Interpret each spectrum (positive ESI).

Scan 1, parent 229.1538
strong (>30%): 70.0651 [C4H8N+ loss of C7H13NO3]
medium (5-30%): 96.0803 [C6H10N+ loss of C5H11NO3] 58.0639 [C3H8N+ loss of C8H13NO3] 142.0865 [C7H12NO2+ loss of C4H9NO] 81.0572
weak (<5%): 73.9359 97.1253 86.0595 [C4H8NO+ loss of C7H13NO2] 59.0718 138.8519
Best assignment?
The ion is C11H21N2O3+. Likely class: Carboxylic acids and derivatives. (p = 0.99). Retention time: 34 s.
Structure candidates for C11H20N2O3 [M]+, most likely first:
- Tmap, CC(C(=O)N1CCCC1C(=O)[O-])[N+](C)(C)C (0.30)
- something else (0.70)

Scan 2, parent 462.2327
strong (>30%): 237.1484 [C14H21O3+] 462.2340 [C21H36NO10+ (precursor)] 247.1324 [C15H19O3+] 201.1260 [C14H17O+] 445.2056 [C21H33O10+ loss of NH3]
medium (5-30%): 283.1556 [C18H21NO2+•] 452.5408 453.6670 267.1389 [C18H19O2+ loss of C3H17NO8] 157.1012 [C12H13+] 265.1412 [C15H21O4+ loss of C6H15NO6] 159.1168 [C12H15+] 328.9788 237.2280
What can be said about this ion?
The ion is C21H36NO10+. (p = 1.00). Retention time: 43 s.

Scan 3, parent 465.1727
strong (>30%): 465.1724 [C21H30NaO10+ (precursor)]
medium (5-30%): 203.0516 [C6H12NaO6+] 285.1092 [C15H18NaO4+ loss of C6H12O6] 287.1261 241.1203
weak (<5%): 185.0911 141.0163 [C4H6NaO4+] 110.0296 81.0321 146.0509 392.8636 286.1081 92.0565 219.1354 [C12H20NaO2+]
Annotation?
C21H30NaO10+; most likely C21H30O10 as [M+Na]+. No structure assigned. (p = 0.91). Retention time: 50 s.

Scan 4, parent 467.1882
strong (>30%): 467.1883 [C21H32NaO10+ (precursor)]
medium (5-30%): 203.0525 [C6H12NaO6+] 287.1238 [C15H20NaO4+ loss of C6H12O6] 251.1032
weak (<5%): 269.1167 201.0863 225.1236 [C14H18NaO+] 207.1040 217.0524 270.1516 183.1163 [C14H15+]
What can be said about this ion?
C21H32NaO10+; most likely C21H32O10 as [M+Na]+. No structure assigned. (p = 0.95). Retention time: 58 s.

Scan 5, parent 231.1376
strong (>30%): 157.1002 [C12H13+ loss of C3H6O2] 142.0779 [C11H10+•]
medium (5-30%): 143.0837 97.0281 [C5H5O2+ loss of C10H14] 185.1318 [C14H17+ loss of CH2O2] 145.0267 170.1080 [C13H14+•] 145.0992 133.0990 133.0648 [C9H9O+ loss of C6H10O] 156.0926 158.1071 71.0472 109.0259
Best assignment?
The ion is C15H19O2+. (p = 1.00). Retention time: 84 s.

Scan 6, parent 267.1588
strong (>30%): 142.0771 [C11H10+•] 157.1012 [C12H13+ loss of C3H10O4]
medium (5-30%): 141.0694 [C11H9+ loss of C4H14O4] 105.0689 [C8H9+ loss of C7H14O4] 143.0832 155.0847 [C12H11+ loss of C3H12O4] 117.0684 [C9H9+ loss of C6H14O4] 145.1010 [C11H13+ loss of C4H10O4] 79.0534 [C6H7+ loss of C9H16O4] 159.1156 [C12H15+ loss of C3H8O4] 144.0939 43.0535 [C3H7+]
weak (<5%): 128.0609 130.0770
Which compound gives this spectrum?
C15H23O4+; most likely C15H22O4 as [M+H]+. No structure assigned. (p = 0.97). Retention time: 85 s.

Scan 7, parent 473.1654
strong (>30%): 167.0699 [C9H11O3+] 127.0391 [C6H7O3+] 103.0390 [C4H7O3+] 85.0275 [C4H5O2+] 145.0492 [C6H9O4+]
medium (5-30%): 69.0327 [C4H5O+] 209.0815 [C11H13O4+] 271.0802 [C12H15O7+] 187.0596 [C8H11O5+] 97.0284 [C5H5O2+] 99.0424 109.0275 [C6H5O2+]
weak (<5%): 149.0582 [C9H9O2+]
Identity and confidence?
C21H29O12+; most likely C21H28O12 as [M+H]+. No structure assigned. Likely class: Saccharolipids. (p = 0.92). Retention time: 88 s.
Structure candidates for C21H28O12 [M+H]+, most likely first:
- COc1cc(C(C)=O)ccc1OC1OC(COC(=O)CC(C)(O)CC(=O)O)C(O)C(O)C1O (in silico) (0.08)
- COc1ccc(C(C)=O)c(OC2OC(COC(=O)CC(C)(O)CC(=O)O)C(O)C(O)C2O)c1 (in silico) (0.03)
- something else (0.89)

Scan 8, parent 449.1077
strong (>30%): 287.0548 [C15H11O6+ loss of C6H10O5] 449.1075 [C21H21O11+ (precursor)]
medium (5-30%): 234.1576
Best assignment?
The ion is C21H21O11+. Likely class: Flavonoids. (p = 1.00). Retention time: 88 s.
Structure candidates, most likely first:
- Cyanidin 3-Galactoside, [O-]c1cc(-c2[o+]c3cc(O)cc(O)c3cc2OC2OC(CO)C(O)C(O)C2O)ccc1O as [M+H]+ (0.21)
- O=c1oc2cc(OC3OC(CO)C(O)C(O)C3O)cc(O)c2c(O)c1-c1ccc(O)cc1 as [M+H]+ (0.09)
- Luteolin-7-glucoside, O=c1cc(-c2ccc(O)c(O)c2)oc2cc(OC3OC(CO)C(O)C(O)C3O)cc(O)c12 as [M+H]+ (0.07)
- Kaempferol-3-O-glucoside, O=c1c(OC2OC(CO)C(O)C(O)C2O)c(-c2ccc(O)cc2)oc2cc(O)cc(O)c12 as [M+H]+ (0.05)
- Cyanidin 5-O-glucoside, OCC1OC(Oc2cc(O)cc3[o+]c(-c4ccc(O)c(O)c4)c(O)cc23)C(O)C(O)C1O as [M]+ (0.03)
- something else (0.55)

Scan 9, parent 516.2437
strong (>30%): 233.1537 [C15H21O2+]
medium (5-30%): 463.1965 [C24H31O9+ loss of 2 H2O + NH3] 157.1010 [C12H13+] 159.1165 [C12H15+]
weak (<5%): 445.1848 [C24H29O8+ loss of H9NO3] 481.2061 [C24H33O10+ loss of H2O + NH3]
Identity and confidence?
C24H38NO11+; most likely C24H34O11 as [M+NH4]+. No structure assigned. (p = 0.97). Retention time: 94 s.

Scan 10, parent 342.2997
strong (>30%): 270.2797 [C17H36NO+ loss of C3H4O2] 99.0434 [C5H7O2+] 342.2999 [C20H40NO3+ (precursor)]
medium (5-30%): 88.0747 [C4H10NO+] 240.2305 [C15H30NO+ loss of C5H10O2] 57.0686 [C4H9+] 160.0973 [C7H14NO3+ loss of C13H26] 85.1015 [C6H13+]
weak (<5%): 55.0172 [C3H3O+]
Annotation?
The ion is C20H40NO3+. (p = 0.91). Retention time: 103 s.

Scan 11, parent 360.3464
strong (>30%): 43.0535 [C3H7+] 88.0746 [C4H10NO+] 57.0684 70.0645 [C4H8N+]
medium (5-30%): 42.0338 [C2H4N+] 44.0491 [C2H6N+] 102.0906 [C5H12NO+] 298.3073 [C19H40NO+ loss of C2H6O2] 87.0429 [C4H7O2+] 98.0967 [C6H12N+] 84.0811 [C5H10N+] 146.1161 [C7H16NO2+] 45.0324 [C2H5O+] 117.0324
Annotation?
The ion is C21H46NO3+. (p = 0.96). Retention time: 105 s.
Structure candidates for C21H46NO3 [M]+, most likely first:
- CCCCCCCCCCCCCCC[N+](CCO)(CCO)CCO (in silico) (0.15)
- something else (0.85)

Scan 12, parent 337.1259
strong (>30%): 337.1259 [C15H22NaO7+ (precursor)] 265.1041 [C12H18NaO5+ loss of C3H4O2]
medium (5-30%): 193.0827 [C9H14NaO3+ loss of C6H8O4] 98.9760
weak (<5%): 167.0313 [C6H8NaO4+ loss of C9H14O3] 43.0181 [C2H3O+] 197.0837 113.0586 [C6H9O2+] 85.0269 [C2H6NaO2+]
What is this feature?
C15H22NaO7+; most likely C15H22O7 as [M+Na]+. No structure assigned. (p = 0.94). Retention time: 125 s.

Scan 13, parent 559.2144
strong (>30%): 559.2145 [C27H36NaO11+ (precursor)] 499.1931 [C25H32NaO9+ loss of C2H4O2] 399.1414 299.0885
medium (5-30%): 377.1587 277.1061 [C15H17O5+] 83.0488 [C5H7O+] 311.1245 [C17H20NaO4+] 355.1508 271.0926 [C14H16NaO4+] 237.0880 [C14H14NaO2+] 333.1323 189.0901 [C12H13O2+] 205.0855 [C12H13O3+]
Best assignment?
C27H36NaO11+; most likely C27H36O11 as [M+Na]+. No structure assigned. Likely class: Carboxylic acids and derivatives. (p = 0.99). Retention time: 141 s.

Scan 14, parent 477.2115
strong (>30%): 83.0485 [C5H7O+] 277.1064 [C15H17O5+] 259.0965 [C15H15O4+]
medium (5-30%): 377.1595 [C20H25O7+ loss of C5H8O2] 215.1071 [C14H15O2+] 231.1010 [C14H15O3+] 213.0900 [C14H13O2+] 333.1324 [C18H21O6+ loss of C7H12O3] 161.0938 205.0852 [C12H13O3+] 55.0535 [C4H7+] 189.0907 [C12H13O2+] 249.1115 [C14H17O4+] 185.0576
Best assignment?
C25H33O9+; most likely C25H32O9 as [M+H]+. No structure assigned. (p = 0.94). Retention time: 143 s.

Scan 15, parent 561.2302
strong (>30%): 561.2301 [C27H38NaO11+ (precursor)] 501.2080 [C25H34NaO9+ loss of C2H4O2] 401.1579 299.0888
medium (5-30%): 255.0994 461.1780 271.0946 317.0996 277.1037 [C13H18NaO5+] 189.0912 [C12H13O2+] 295.1319 [C19H19O3+] 161.0956 [C11H13O+] 231.0999 217.0916
Annotation?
C27H38NaO11+; most likely C27H38O11 as [M+Na]+. No structure assigned. (p = 0.96). Retention time: 147 s.
Structure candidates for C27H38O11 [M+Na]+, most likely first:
- CC=C(C)C(=O)OC1C(C)=C2C(C1OC(=O)CC(C)C)C(C)(OC(C)=O)CC(O)C1(O)C2OC(=O)C1(C)O (0.18)
- something else (0.82)

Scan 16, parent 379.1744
strong (>30%): 57.0695 [C4H9+] 85.0645 [C5H9O+] 189.0910 [C12H13O2+ loss of C8H14O5]
medium (5-30%): 251.0912 [C13H15O5+ loss of C7H12O2] 213.0902 [C14H13O2+ loss of C6H14O5] 143.0854 [C11H11+] 215.1062 [C14H15O2+ loss of C6H12O5] 277.1065 [C15H17O5+ loss of C5H10O2] 161.0945 [C11H13O+] 295.1158 [C15H19O6+ loss of C5H8O] 185.0942 [C13H13O+ loss of C7H14O6] 185.0572 41.0378 [C3H5+] 145.0653 [C10H9O+]
What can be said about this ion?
C20H27O7+; most likely C20H26O7 as [M+H]+. No structure assigned. (p = 0.98). Retention time: 148 s.

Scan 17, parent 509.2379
strong (>30%): 83.0487 [C5H7O+] 261.1130 [C15H17O4+] 173.0966 [C12H13O+] 145.0986 243.1002 [C15H15O3+] 277.1042 [C15H17O5+] 279.1205 [C15H19O5+] 233.1146 215.1058 [C14H15O2+] 349.1613 [C19H25O6+ loss of C7H12O4]
medium (5-30%): 343.1554 [C20H23O5+ loss of C6H14O5] 171.0804 [C12H11O+] 206.1243 163.1105 [C11H15O+]
Which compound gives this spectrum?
C26H37O10+; most likely C26H36O10 as [M+H]+. No structure assigned. (p = 0.92). Retention time: 157 s.

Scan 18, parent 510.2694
strong (>30%): 157.1007 [C12H13+] 171.1157 [C13H15+] 133.1007 [C10H13+] 156.0926 [C12H12+•]
medium (5-30%): 142.0773 [C11H10+•] 199.1110 [C14H15O+] 181.1014 [C14H13+] 227.1063 [C15H15O2+] 43.0172 [C2H3O+] 145.1006 [C11H13+] 245.1165 [C15H17O3+] 85.0279 [C4H5O2+] 141.0691 [C11H9+] 129.0692 [C10H9+]
Best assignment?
C26H40NO9+; most likely C26H36O9 as [M+NH4]+. No structure assigned. (p = 0.98). Retention time: 161 s.

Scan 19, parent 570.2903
strong (>30%): 393.1906 [C21H29O7+ loss of C7H15NO4] 277.1066 [C15H17O5+]
medium (5-30%): 453.2115 [C23H33O9+ loss of C5H11NO2] 259.0960 [C15H15O4+] 349.1646 [C19H25O6+] 295.1169 [C15H19O6+] 493.2410 [C26H37O9+ loss of C2H7NO2] 249.1115 [C14H17O4+] 377.1588 [C20H25O7+ loss of C8H19NO4] 233.0798 [C13H13O4+]
weak (<5%): 161.0956 [C11H13O+] 215.1066 [C14H15O2+]
Best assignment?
C28H44NO11+; most likely C28H40O11 as [M+NH4]+. No structure assigned. Likely class: Carboxylic acids and derivatives. (p = 0.99). Retention time: 165 s.
Structure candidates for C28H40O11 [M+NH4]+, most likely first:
- CC=C(C)C(=O)OC1C(C)=C2C(C1OC(=O)CCCCC)C(C)(OC(C)=O)CC(O)C1(O)C2OC(=O)C1(C)O (0.48)
- something else (0.52)

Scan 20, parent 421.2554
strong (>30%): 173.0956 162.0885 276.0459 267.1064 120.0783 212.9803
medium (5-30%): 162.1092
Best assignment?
Not annotated. Retention time: 173 s.

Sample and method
Organism: Thapsia garganica
Preparation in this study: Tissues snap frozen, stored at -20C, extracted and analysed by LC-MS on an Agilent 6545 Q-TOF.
Data set: Thapsia Chemical Defense
Tags: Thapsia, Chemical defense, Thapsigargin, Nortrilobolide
